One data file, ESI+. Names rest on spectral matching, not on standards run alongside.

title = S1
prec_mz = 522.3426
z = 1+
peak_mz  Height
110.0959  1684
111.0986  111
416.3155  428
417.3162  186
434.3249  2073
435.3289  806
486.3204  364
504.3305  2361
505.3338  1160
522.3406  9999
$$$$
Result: Assigned ions: 504.3305 C29H46NO6+, 486.3204 C29H44NO5+, 434.3249 C26H44NO4+, 416.3155 C26H42NO3+, 110.0959 C7H12N+. Tentative composition C29H48NO7+. Observed at 6.0 min.

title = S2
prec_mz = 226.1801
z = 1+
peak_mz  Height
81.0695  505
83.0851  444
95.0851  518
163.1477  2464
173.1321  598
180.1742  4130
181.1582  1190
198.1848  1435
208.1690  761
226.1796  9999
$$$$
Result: Composition C13H24NO2+; not identified further. Observed at 6.4 min.

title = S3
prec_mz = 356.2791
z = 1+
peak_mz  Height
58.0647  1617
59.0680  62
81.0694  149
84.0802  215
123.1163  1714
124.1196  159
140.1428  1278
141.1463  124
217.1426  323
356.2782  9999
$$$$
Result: Fragments: 123.1163 C9H15+, 58.0647 C3H8N+. Composition C20H38NO4+; not identified further. Class: Fatty Acyls. Observed at 6.5 min.

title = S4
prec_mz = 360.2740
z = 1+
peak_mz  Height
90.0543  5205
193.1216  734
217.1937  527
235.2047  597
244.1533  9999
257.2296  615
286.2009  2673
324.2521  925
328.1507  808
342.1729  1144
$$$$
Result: Assigned ions: 286.2009 C15H28NO4+, 244.1533 C12H22NO4+, 90.0543 C3H8NO2+. Ion C19H38NO5+, likely [M+H]+ of C19H37NO5; structure open. Class: Carboxylic acids and derivatives. Observed at 6.6 min.

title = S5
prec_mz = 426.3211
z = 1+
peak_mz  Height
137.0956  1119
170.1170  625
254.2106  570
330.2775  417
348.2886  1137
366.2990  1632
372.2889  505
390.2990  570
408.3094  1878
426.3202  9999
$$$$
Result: Ion C24H44NO5+, likely [M+H]+ of C24H43NO5; structure open. Observed at 6.7 min.

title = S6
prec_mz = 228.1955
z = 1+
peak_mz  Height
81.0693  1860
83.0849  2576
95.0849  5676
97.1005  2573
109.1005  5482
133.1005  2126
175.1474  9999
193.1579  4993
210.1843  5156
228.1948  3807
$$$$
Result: Composition C13H26NO2+; not identified further. Class: Fatty Acyls. Observed at 7.2 min.

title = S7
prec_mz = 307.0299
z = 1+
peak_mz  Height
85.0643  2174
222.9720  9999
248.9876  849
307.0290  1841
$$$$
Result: Assigned ions: 248.9876 C11H6ClN2OS+, 222.9720 C9H4ClN2OS+. Level 4: C14H11ClN2O2S | [M+H]+. Observed at 7.4 min.

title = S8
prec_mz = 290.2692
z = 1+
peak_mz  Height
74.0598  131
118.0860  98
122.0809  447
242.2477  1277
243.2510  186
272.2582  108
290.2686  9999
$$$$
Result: Peaks explained: 242.2477 C15H32NO+, 122.0809 C4H12NO3+, 74.0598 C3H8NO+. Ion C16H36NO3+, likely [M+H]+ of C16H35NO3; structure open. Class: Organonitrogen compounds. Observed at 7.5 min.
Ranked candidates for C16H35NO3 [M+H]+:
  N,N-bis(2-hydroxyethyl)dodecan-1-amine oxide, CCCCCCCCCCCC[N+]([O-])(CCO)CCO (46%)
  not listed (54%)

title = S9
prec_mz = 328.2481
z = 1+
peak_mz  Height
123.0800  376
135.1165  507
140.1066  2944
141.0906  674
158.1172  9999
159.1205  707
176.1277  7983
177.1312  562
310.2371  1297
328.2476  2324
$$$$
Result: Main product ions: 176.1277 C8H18NO3+, 158.1172 C8H16NO2+. [M+H]+ of C18H33NO4; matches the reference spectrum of CC(C)CC1NC(=O)CCCCCCCC(C)OC(=O)CC1O. Stereochemistry is not determined. Observed at 7.8 min.

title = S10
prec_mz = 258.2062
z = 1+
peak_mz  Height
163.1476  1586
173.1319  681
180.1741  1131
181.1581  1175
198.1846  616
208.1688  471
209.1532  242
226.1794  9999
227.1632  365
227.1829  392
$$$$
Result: Peaks explained: 226.1794 C13H24NO2+, 181.1581 C12H21O+, 180.1741 C12H22N+, 163.1476 C12H19+. Composition C14H28NO3+; not identified further. Class: Fatty Acyls. Observed at 7.9 min.

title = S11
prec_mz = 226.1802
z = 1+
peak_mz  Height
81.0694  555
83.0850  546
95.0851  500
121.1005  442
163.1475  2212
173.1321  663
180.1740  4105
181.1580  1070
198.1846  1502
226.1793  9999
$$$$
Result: Main product ions: 198.1846 C12H24NO+, 180.1740 C12H22N+, 163.1475 C12H19+. Composition C13H24NO2+; not identified further. Observed at 7.9 min.

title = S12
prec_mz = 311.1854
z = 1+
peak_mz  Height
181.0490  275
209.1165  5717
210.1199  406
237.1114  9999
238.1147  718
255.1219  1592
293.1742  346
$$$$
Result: Fragments: 255.1219 C13H19O5+, 237.1114 C13H17O4+, 209.1165 C12H17O3+. Tentative composition C17H27O5+. Observed at 8.0 min.

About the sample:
Source given for the study: environmental samples
MS platform: LTQ Orbitrap Elite
Run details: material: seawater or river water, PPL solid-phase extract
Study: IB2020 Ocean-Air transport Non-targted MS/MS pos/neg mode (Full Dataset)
